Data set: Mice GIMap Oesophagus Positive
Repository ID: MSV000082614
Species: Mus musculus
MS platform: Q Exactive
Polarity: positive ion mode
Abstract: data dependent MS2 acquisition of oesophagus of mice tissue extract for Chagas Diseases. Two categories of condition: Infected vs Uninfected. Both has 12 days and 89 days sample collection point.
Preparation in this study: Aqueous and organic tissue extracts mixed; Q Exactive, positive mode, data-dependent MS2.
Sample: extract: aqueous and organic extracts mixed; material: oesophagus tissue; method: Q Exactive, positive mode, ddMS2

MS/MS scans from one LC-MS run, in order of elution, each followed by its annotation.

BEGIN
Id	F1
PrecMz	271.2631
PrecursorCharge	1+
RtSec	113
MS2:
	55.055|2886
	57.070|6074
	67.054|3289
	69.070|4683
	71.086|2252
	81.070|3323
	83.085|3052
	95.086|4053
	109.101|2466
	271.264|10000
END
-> Likely formula C17H34O2 ([M+H]+, ion C17H35O2+).
Annotated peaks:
- 271.264 C17H35O2+ (precursor)
- 109.101 C8H13+ loss of C9H22O2
- 95.086 C7H11+ loss of C10H24O2
- 83.085 C6H11+ loss of C11H24O2
- 81.070 C6H9+ loss of C11H26O2
- 71.086 C5H11+
- 69.070 C5H9+
- 67.054 C5H7+
- 57.070 C4H9+
- 55.055 C4H7+

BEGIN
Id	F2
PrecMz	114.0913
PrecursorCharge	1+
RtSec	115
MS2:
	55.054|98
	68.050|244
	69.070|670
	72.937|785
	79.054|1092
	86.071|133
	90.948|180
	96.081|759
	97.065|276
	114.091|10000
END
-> Likely formula C6H11NO ([M+H]+, ion C6H12NO+).
Annotated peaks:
- 114.091 C6H12NO+ (precursor)
- 97.065 C6H9O+ loss of NH3
- 96.081 C6H10N+ loss of H2O
- 79.054 C6H7+ loss of H2O + NH3
- 69.070 C5H9+ loss of CH3NO
- 68.050 C4H6N+ loss of C2H6O
- 55.054 C4H7+ loss of C2H5NO
Ranked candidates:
- Caprolactam, OC1=NCCCCC1 as [M+H]+ 0.36
- Aminocaproic acid, NCCCCCC(=O)O as [M+H-H2O]+ 0.04
- other 0.60

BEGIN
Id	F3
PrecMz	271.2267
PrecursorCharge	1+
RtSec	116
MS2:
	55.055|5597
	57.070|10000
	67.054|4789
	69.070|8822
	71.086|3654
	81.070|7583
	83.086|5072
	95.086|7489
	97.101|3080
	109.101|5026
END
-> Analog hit: MG 18:1 | [M+H-H2O]+ | delta -68.0626 | -C5H8. Ion formula C16H31O3+. The link is tentative.
Annotated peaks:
- 109.101 C8H13+ loss of C8H18O3
- 97.101 C7H13+ loss of C9H18O3
- 95.086 C7H11+ loss of C9H20O3
- 83.086 C6H11+ loss of C10H20O3
- 81.070 C6H9+ loss of C10H22O3
- 71.086 C5H11+
- 69.070 C5H9+
- 67.054 C5H7+
- 57.070 C4H9+
- 55.055 C4H7+

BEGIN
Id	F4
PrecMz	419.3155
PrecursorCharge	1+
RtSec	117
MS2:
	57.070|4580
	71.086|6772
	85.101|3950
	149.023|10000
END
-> Precursor ion composition C26H43O4+; no structure assigned.
Annotated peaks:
- 149.023 C8H5O3+
- 85.101 C6H13+
- 71.086 C5H11+
- 57.070 C4H9+

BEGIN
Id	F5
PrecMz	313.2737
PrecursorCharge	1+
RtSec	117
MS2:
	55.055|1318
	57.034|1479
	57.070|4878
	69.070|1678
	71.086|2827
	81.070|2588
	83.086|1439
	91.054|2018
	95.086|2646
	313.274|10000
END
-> Ion formula C19H37O3+; adduct and structure open. Likely class: Glycerolipids.
Annotated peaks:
- 313.274 C19H37O3+ (precursor)
- 95.086 C7H11+
- 91.054 C7H7+
- 83.086 C6H11+
- 81.070 C6H9+
- 71.086 C5H11+
- 69.070 C5H9+
- 57.070 C4H9+
- 57.034 C3H5O+
- 55.055 C4H7+

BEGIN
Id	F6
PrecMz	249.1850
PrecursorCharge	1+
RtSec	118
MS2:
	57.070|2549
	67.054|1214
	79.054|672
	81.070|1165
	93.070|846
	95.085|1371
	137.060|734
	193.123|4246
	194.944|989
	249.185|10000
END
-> Likely formula C16H24O2 ([M+H]+, ion C16H25O2+).
Annotated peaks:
- 249.185 C16H25O2+ (precursor)
- 193.123 C12H17O2+ loss of C4H8
- 137.060 C8H9O2+ loss of C8H16
- 95.085 C7H11+ loss of C9H14O2
- 93.070 C7H9+ loss of C9H16O2
- 81.070 C6H9+ loss of C10H16O2
- 79.054 C6H7+ loss of C10H18O2
- 67.054 C5H7+ loss of C11H18O2
- 57.070 C4H9+ loss of C12H16O2
Ranked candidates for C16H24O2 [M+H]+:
- 3',5'-Bis(tert-butyl)-4'-hydroxyacetophenone, CC(=O)c1cc(C(C)(C)C)c(O)c(C(C)(C)C)c1 0.13
- 1-(3,5-ditert-butyl-2-hydroxyphenyl)ethanone, CC(=O)c1cc(C(C)(C)C)cc(C(C)(C)C)c1O 0.05
- other 0.82

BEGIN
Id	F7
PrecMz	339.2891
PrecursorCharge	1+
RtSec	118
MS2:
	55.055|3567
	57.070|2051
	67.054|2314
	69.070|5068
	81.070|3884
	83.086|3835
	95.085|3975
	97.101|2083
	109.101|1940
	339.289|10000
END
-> Likely formula C21H40O4 ([M+H-H2O]+, ion C21H39O3+). Likely class: Glycerolipids.
Annotated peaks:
- 339.289 C21H39O3+ (precursor)
- 109.101 C8H13+
- 97.101 C7H13+
- 95.085 C7H11+
- 83.086 C6H11+
- 81.070 C6H9+
- 69.070 C5H9+
- 67.054 C5H7+
- 57.070 C4H9+
- 55.055 C4H7+

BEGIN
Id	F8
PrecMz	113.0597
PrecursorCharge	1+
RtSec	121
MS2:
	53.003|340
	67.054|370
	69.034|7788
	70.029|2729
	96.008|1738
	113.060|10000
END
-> Ion formula C6H9O2+; adduct and structure open. Likely class: Carboxylic acids and derivatives.
Annotated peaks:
- 113.060 C6H9O2+ (precursor)
- 69.034 C4H5O+ loss of C2H4O
- 67.054 C5H7+ loss of CH2O2
- 53.003 C3HO+ loss of C3H8O
Ranked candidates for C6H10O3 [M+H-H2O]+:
- (Hydroxyethyl)methacrylate, C=C(C)C(=O)OCCO 0.31
- other 0.69

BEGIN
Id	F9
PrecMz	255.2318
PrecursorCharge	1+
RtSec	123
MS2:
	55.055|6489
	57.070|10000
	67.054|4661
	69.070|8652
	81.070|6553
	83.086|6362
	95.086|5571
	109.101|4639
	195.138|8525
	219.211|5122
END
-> Ion formula C16H31O2+; adduct and structure open.
Annotated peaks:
- 219.211 C16H27+ loss of 2 H2O
- 109.101 C8H13+ loss of C8H18O2
- 95.086 C7H11+ loss of C9H20O2
- 83.086 C6H11+ loss of C10H20O2
- 81.070 C6H9+ loss of C10H22O2
- 69.070 C5H9+ loss of C11H22O2
- 67.054 C5H7+ loss of C11H24O2
- 57.070 C4H9+ loss of C12H22O2
- 55.055 C4H7+

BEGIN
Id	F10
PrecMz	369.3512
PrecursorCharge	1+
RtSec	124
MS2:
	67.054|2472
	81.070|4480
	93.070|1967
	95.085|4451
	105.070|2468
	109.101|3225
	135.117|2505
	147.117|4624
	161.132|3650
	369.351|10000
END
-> Ion formula C27H45+; adduct and structure open. Likely class: Steroids and steroid derivatives.
Annotated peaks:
- 369.351 C27H45+ (precursor)
- 161.132 C12H17+
- 147.117 C11H15+
- 135.117 C10H15+
- 109.101 C8H13+
- 105.070 C8H9+
- 95.085 C7H11+
- 93.070 C7H9+
- 81.070 C6H9+
- 67.054 C5H7+

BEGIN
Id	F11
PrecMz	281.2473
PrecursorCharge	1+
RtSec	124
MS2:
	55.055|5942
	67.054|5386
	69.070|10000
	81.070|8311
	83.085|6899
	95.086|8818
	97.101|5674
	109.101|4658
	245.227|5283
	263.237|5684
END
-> Ion formula C18H33O2+; adduct and structure open. Likely class: Fatty Acyls.
Annotated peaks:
- 263.237 C18H31O+ loss of H2O
- 245.227 C18H29+ loss of 2 H2O
- 109.101 C8H13+ loss of C10H20O2
- 97.101 C7H13+ loss of C11H20O2
- 95.086 C7H11+ loss of C11H22O2
- 83.085 C6H11+ loss of C12H22O2
- 81.070 C6H9+
- 69.070 C5H9+
- 67.054 C5H7+
- 55.055 C4H7+

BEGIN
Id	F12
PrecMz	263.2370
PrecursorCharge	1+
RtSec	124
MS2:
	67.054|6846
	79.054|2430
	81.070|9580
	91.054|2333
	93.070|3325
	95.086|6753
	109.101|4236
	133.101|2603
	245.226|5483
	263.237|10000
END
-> Ion formula C18H31O+; adduct and structure open. Likely class: Fatty Acyls.
Annotated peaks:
- 263.237 C18H31O+ (precursor)
- 245.226 C18H29+ loss of H2O
- 133.101 C10H13+ loss of C8H18O
- 109.101 C8H13+ loss of C10H18O
- 95.086 C7H11+ loss of C11H20O
- 93.070 C7H9+ loss of C11H22O
- 91.054 C7H7+ loss of C11H24O
- 81.070 C6H9+ loss of C12H22O
- 79.054 C6H7+ loss of C12H24O
- 67.054 C5H7+ loss of C13H24O

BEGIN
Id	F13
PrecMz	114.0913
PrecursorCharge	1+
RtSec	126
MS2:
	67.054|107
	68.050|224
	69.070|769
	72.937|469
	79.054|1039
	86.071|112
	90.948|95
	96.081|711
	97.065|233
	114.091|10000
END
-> Likely formula C6H11NO ([M+H]+, ion C6H12NO+).
Annotated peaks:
- 114.091 C6H12NO+ (precursor)
- 97.065 C6H9O+ loss of NH3
- 96.081 C6H10N+ loss of H2O
- 79.054 C6H7+ loss of H2O + NH3
- 69.070 C5H9+ loss of CH3NO
- 68.050 C4H6N+ loss of C2H6O
- 67.054 C5H7+ loss of CH5NO
Ranked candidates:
- Caprolactam, OC1=NCCCCC1 as [M+H]+ 0.36
- Aminocaproic acid, NCCCCCC(=O)O as [M+H-H2O]+ 0.04
- other 0.60

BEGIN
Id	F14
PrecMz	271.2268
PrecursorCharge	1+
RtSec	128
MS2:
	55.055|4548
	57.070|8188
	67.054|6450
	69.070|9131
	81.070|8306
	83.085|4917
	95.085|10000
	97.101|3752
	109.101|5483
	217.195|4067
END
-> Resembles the [M+H-H2O]+ spectrum of MG 18:1 (m/z 339.2894); the precursor differs by -C5H8. Ion formula C16H31O3+. Treat the relationship as a lead only.
Annotated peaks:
- 109.101 C8H13+ loss of C8H18O3
- 97.101 C7H13+ loss of C9H18O3
- 95.085 C7H11+ loss of C9H20O3
- 83.085 C6H11+ loss of C10H20O3
- 81.070 C6H9+ loss of C10H22O3
- 69.070 C5H9+
- 67.054 C5H7+
- 57.070 C4H9+
- 55.055 C4H7+

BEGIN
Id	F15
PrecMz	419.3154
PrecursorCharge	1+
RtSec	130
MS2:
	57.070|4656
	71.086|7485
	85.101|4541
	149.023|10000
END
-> The ion is best explained as C26H43O4+.
Annotated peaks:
- 149.023 C8H5O3+
- 85.101 C6H13+
- 71.086 C5H11+
- 57.070 C4H9+

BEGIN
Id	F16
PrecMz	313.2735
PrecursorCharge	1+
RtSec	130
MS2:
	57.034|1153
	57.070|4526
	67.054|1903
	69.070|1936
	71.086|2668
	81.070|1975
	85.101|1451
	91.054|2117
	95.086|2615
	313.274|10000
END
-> Ion formula C19H37O3+; adduct and structure open. Likely class: Glycerolipids.
Annotated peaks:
- 313.274 C19H37O3+ (precursor)
- 95.086 C7H11+
- 91.054 C7H7+
- 85.101 C6H13+
- 81.070 C6H9+
- 71.086 C5H11+
- 69.070 C5H9+
- 67.054 C5H7+
- 57.070 C4H9+
- 57.034 C3H5O+

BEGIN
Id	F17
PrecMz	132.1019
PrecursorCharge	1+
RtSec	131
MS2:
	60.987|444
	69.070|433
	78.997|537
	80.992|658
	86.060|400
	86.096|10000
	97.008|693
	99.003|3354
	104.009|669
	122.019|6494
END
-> Likely formula C6H13NO2 ([M+H]+, ion C6H14NO2+). Likely class: Carboxylic acids and derivatives.
Annotated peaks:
- 86.096 C5H12N+ loss of CH2O2
- 86.060 C4H8NO+ loss of C2H6O
- 69.070 C5H9+ loss of CH5NO2
Ranked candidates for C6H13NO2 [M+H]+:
- Leucine, CC(C)CC(N)C(=O)O 0.21
- Isoleucine, CCC(C)C(N)C(=O)O 0.13
- Norleucine, CCCCC(N)C(=O)O 0.03
- other 0.63

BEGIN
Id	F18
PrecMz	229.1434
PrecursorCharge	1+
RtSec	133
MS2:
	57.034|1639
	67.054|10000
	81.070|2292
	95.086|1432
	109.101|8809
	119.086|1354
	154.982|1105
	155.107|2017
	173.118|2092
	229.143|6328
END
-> Likely formula C12H20O4 ([M+H]+, ion C12H21O4+).
Annotated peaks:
- 229.143 C12H21O4+ (precursor)
- 173.118 C9H17O3+ loss of C3H4O
- 155.107 C9H15O2+ loss of C3H6O2
- 119.086 C9H11+ loss of C3H10O4
- 109.101 C8H13+ loss of C4H8O4
- 95.086 C7H11+ loss of C5H10O4
- 81.070 C6H9+ loss of C6H12O4
- 67.054 C5H7+ loss of C7H14O4
- 57.034 C3H5O+ loss of C9H16O3

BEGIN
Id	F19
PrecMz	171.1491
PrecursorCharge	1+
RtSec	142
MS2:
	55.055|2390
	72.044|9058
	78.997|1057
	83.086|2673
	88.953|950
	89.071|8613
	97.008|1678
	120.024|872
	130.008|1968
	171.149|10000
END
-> Likely formula C9H18N2O ([M+H]+, ion C9H19N2O+).
Annotated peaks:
- 171.149 C9H19N2O+ (precursor)
- 89.071 C3H9N2O+ loss of C6H10
- 83.086 C6H11+ loss of C3H8N2O
- 72.044 C3H6NO+ loss of C6H13N
- 55.055 C4H7+ loss of C5H12N2O
Ranked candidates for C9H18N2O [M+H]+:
- 3-Cyclohexyl-1,1-dimethylurea, CN(C)C(=O)NC1CCCCC1 0.32
- other 0.68

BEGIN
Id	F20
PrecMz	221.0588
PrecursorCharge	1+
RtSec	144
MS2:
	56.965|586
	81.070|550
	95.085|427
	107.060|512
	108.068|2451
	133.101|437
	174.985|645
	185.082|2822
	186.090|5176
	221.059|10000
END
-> Likely formula C10H9ClN4 ([M+H]+, ion C10H10ClN4+).
Annotated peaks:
- 221.059 C10H10ClN4+ (precursor)
- 186.090 C10H10N4+•
- 185.082 C10H9N4+ loss of HCl
- 108.068 C6H8N2+•
- 107.060 C6H7N2+ loss of C4H3ClN2
- 81.070 C6H9+ loss of C4HClN4

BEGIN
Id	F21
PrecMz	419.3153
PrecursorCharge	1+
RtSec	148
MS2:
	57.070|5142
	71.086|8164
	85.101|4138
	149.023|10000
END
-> Formula only (level 4): ion C26H43O4+; adduct uncertain.
Annotated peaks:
- 149.023 C8H5O3+
- 85.101 C6H13+
- 71.086 C5H11+
- 57.070 C4H9+

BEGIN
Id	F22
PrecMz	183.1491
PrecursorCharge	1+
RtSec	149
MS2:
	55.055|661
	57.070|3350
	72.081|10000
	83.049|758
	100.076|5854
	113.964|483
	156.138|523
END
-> Ion formula C10H19N2O+; adduct and structure open.
Annotated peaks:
- 156.138 C9H18NO+ loss of HCN
- 100.076 C5H10NO+ loss of C5H9N
- 83.049 C5H7O+ loss of C5H12N2
- 72.081 C4H10N+ loss of C6H9NO
- 57.070 C4H9+ loss of C6H10N2O
- 55.055 C4H7+ loss of C6H12N2O

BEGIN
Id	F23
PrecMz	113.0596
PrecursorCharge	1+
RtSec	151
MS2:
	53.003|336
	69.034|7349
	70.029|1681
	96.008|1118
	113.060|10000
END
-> Ion formula C6H9O2+; adduct and structure open. Likely class: Carboxylic acids and derivatives.
Annotated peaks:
- 113.060 C6H9O2+ (precursor)
- 69.034 C4H5O+ loss of C2H4O
- 53.003 C3HO+ loss of C3H8O
Ranked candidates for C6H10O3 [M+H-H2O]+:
- (Hydroxyethyl)methacrylate, C=C(C)C(=O)OCCO 0.31
- other 0.69

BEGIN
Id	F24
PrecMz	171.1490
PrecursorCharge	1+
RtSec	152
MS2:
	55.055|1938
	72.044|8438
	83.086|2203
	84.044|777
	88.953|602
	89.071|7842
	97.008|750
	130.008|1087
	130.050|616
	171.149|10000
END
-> Likely formula C9H18N2O ([M+H]+, ion C9H19N2O+).
Annotated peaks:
- 171.149 C9H19N2O+ (precursor)
- 89.071 C3H9N2O+ loss of C6H10
- 84.044 C4H6NO+ loss of C5H13N
- 83.086 C6H11+ loss of C3H8N2O
- 72.044 C3H6NO+ loss of C6H13N
- 55.055 C4H7+ loss of C5H12N2O
Ranked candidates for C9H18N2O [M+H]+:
- 3-Cyclohexyl-1,1-dimethylurea, CN(C)C(=O)NC1CCCCC1 0.32
- other 0.68

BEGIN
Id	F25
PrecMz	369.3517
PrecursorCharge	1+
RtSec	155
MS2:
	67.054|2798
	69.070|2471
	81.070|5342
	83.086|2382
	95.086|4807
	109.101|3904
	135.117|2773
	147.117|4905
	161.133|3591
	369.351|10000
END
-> Ion formula C27H45+; adduct and structure open.
Annotated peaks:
- 369.351 C27H45+ (precursor)
- 161.133 C12H17+
- 147.117 C11H15+
- 135.117 C10H15+
- 109.101 C8H13+
- 95.086 C7H11+
- 83.086 C6H11+
- 81.070 C6H9+
- 69.070 C5H9+
- 67.054 C5H7+

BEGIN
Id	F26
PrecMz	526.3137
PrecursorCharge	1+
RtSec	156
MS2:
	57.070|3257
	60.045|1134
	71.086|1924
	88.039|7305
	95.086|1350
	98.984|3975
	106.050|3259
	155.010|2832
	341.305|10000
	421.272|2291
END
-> Lipid LPS 18:0 (C24H48NO9P, [M+H]+); chains and positions are not fixed.
Annotated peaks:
- 421.272 C21H42O6P+ loss of C3H7NO3
- 341.305 C21H41O3+ loss of C3H8NO6P
- 155.010 C3H8O5P+
- 106.050 C3H8NO3+
- 98.984 H4O4P+
- 95.086 C7H11+
- 88.039 C3H6NO2+
- 71.086 C5H11+
- 60.045 C2H6NO+
- 57.070 C4H9+

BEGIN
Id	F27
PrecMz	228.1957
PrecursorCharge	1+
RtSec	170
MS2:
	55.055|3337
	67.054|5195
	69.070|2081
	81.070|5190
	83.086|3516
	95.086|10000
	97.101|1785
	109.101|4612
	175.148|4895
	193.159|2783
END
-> Ion formula C13H26NO2+; adduct and structure open.
Annotated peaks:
- 193.159 C13H21O+ loss of H2O + NH3
- 175.148 C13H19+ loss of 2 H2O + NH3
- 109.101 C8H13+ loss of C5H13NO2
- 97.101 C7H13+ loss of C6H13NO2
- 95.086 C7H11+ loss of C6H15NO2
- 83.086 C6H11+ loss of C7H15NO2
- 81.070 C6H9+ loss of C7H17NO2
- 69.070 C5H9+ loss of C8H17NO2
- 67.054 C5H7+ loss of C8H19NO2
- 55.055 C4H7+ loss of C9H19NO2

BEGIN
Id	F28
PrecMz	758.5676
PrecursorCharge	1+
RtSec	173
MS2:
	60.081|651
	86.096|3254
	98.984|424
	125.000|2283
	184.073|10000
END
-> [M+H]+ of PC 34:2, C42H80NO8P (rule-based lipid annotation).
Annotated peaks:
- 184.073 C5H15NO4P+
- 125.000 C2H6O4P+
- 98.984 H4O4P+
- 86.096 C5H12N+
- 60.081 C3H10N+

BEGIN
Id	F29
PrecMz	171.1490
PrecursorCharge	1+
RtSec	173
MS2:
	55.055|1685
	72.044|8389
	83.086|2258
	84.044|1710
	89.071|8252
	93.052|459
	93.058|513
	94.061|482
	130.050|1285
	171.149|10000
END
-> Likely formula C9H18N2O ([M+H]+, ion C9H19N2O+).
Annotated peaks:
- 171.149 C9H19N2O+ (precursor)
- 89.071 C3H9N2O+ loss of C6H10
- 84.044 C4H6NO+ loss of C5H13N
- 83.086 C6H11+ loss of C3H8N2O
- 72.044 C3H6NO+ loss of C6H13N
- 55.055 C4H7+ loss of C5H12N2O
Ranked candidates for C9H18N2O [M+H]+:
- 3-Cyclohexyl-1,1-dimethylurea, CN(C)C(=O)NC1CCCCC1 0.14
- other 0.86

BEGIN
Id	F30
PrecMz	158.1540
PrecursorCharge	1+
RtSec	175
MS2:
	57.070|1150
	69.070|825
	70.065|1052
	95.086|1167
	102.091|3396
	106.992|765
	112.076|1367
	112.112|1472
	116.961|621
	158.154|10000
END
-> Likely formula C9H19NO ([M+H]+, ion C9H20NO+).
Annotated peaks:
- 158.154 C9H20NO+ (precursor)
- 112.112 C7H14N+ loss of C2H6O
- 102.091 C5H12NO+ loss of C4H8
- 95.086 C7H11+ loss of C2H9NO
- 70.065 C4H8N+ loss of C5H12O
- 69.070 C5H9+ loss of C4H11NO
- 57.070 C4H9+ loss of C5H11NO
Ranked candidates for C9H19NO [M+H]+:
- N,N-dibutylformamide, CCCCN(C=O)CCCC 0.11
- N-(2-methylpropyl)pentanamide, CCCCC(=O)NCC(C)C 0.04
- other 0.85

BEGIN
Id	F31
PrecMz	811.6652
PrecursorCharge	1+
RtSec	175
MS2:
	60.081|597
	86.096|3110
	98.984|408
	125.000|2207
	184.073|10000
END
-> Level 3: SM 42:3;O2 | C47H91N2O6P | [M+H]+. Only the total of carbons and double bonds is known.
Annotated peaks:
- 184.073 C5H15NO4P+
- 125.000 C2H6O4P+
- 98.984 H4O4P+
- 86.096 C5H12N+
- 60.081 C3H10N+

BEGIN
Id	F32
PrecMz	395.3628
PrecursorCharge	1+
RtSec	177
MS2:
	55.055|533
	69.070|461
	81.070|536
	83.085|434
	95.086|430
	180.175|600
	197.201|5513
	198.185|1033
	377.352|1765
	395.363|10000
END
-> Best ion formula, uncertain: C24H47N2O2+.
Annotated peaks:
- 395.363 C24H47N2O2+ (precursor)
- 377.352 C24H45N2O+ loss of H2O
- 198.185 C12H24NO+ loss of C12H23NO
- 197.201 C12H25N2+ loss of C12H22O2
- 180.175 C12H22N+
- 95.086 C7H11+
- 83.085 C6H11+
- 81.070 C6H9+
- 69.070 C5H9+
- 55.055 C4H7+

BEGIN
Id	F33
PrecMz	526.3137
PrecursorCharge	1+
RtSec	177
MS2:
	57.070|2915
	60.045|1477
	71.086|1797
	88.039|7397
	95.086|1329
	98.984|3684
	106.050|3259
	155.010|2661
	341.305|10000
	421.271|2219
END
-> Lipid LPS 18:0 (C24H48NO9P, [M+H]+); chains and positions are not fixed.
Annotated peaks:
- 421.271 C21H42O6P+ loss of C3H7NO3
- 341.305 C21H41O3+ loss of C3H8NO6P
- 155.010 C3H8O5P+
- 106.050 C3H8NO3+
- 98.984 H4O4P+
- 95.086 C7H11+
- 88.039 C3H6NO2+
- 71.086 C5H11+
- 60.045 C2H6NO+
- 57.070 C4H9+

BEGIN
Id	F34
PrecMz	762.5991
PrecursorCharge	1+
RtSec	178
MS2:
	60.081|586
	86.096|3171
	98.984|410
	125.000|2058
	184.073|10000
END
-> PC 34:0, C42H84NO8P, [M+H]+; phosphatidylcholine by its class-specific fragments.
Annotated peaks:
- 184.073 C5H15NO4P+
- 125.000 C2H6O4P+
- 98.984 H4O4P+
- 86.096 C5H12N+
- 60.081 C3H10N+

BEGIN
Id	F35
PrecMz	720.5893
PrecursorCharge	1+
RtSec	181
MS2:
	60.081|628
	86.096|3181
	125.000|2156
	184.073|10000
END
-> [M+H]+ of PC O-32:0, C40H82NO7P (rule-based lipid annotation).
Annotated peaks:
- 184.073 C5H15NO4P+
- 125.000 C2H6O4P+
- 86.096 C5H12N+
- 60.081 C3H10N+

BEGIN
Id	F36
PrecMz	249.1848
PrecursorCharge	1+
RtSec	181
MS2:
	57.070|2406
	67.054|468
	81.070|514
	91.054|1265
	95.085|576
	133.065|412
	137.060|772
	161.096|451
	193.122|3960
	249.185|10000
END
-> Ion formula C16H25O2+; adduct and structure open.
Annotated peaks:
- 249.185 C16H25O2+ (precursor)
- 193.122 C12H17O2+ loss of C4H8
- 161.096 C11H13O+ loss of C5H12O
- 137.060 C8H9O2+ loss of C8H16
- 133.065 C9H9O+ loss of C7H16O
- 95.085 C7H11+ loss of C9H14O2
- 91.054 C7H7+ loss of C9H18O2
- 81.070 C6H9+ loss of C10H16O2
- 67.054 C5H7+ loss of C11H18O2
- 57.070 C4H9+ loss of C12H16O2

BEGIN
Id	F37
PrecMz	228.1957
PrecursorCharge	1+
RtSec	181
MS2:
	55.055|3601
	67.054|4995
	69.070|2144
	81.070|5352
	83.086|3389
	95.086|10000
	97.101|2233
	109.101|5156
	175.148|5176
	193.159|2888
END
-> Ion formula C13H26NO2+; adduct and structure open. Likely class: Fatty Acyls.
Annotated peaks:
- 193.159 C13H21O+ loss of H2O + NH3
- 175.148 C13H19+ loss of 2 H2O + NH3
- 109.101 C8H13+ loss of C5H13NO2
- 97.101 C7H13+ loss of C6H13NO2
- 95.086 C7H11+ loss of C6H15NO2
- 83.086 C6H11+ loss of C7H15NO2
- 81.070 C6H9+ loss of C7H17NO2
- 69.070 C5H9+ loss of C8H17NO2
- 67.054 C5H7+ loss of C8H19NO2
- 55.055 C4H7+ loss of C9H19NO2

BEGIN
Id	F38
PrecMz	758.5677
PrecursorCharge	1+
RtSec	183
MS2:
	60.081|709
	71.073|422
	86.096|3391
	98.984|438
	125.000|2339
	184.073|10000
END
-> Fragments are those of a phosphatidylcholine. Mass fits PC 34:2, C42H80NO8P, as [M+H]+.
Annotated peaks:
- 184.073 C5H15NO4P+
- 125.000 C2H6O4P+
- 98.984 H4O4P+
- 86.096 C5H12N+
- 60.081 C3H10N+
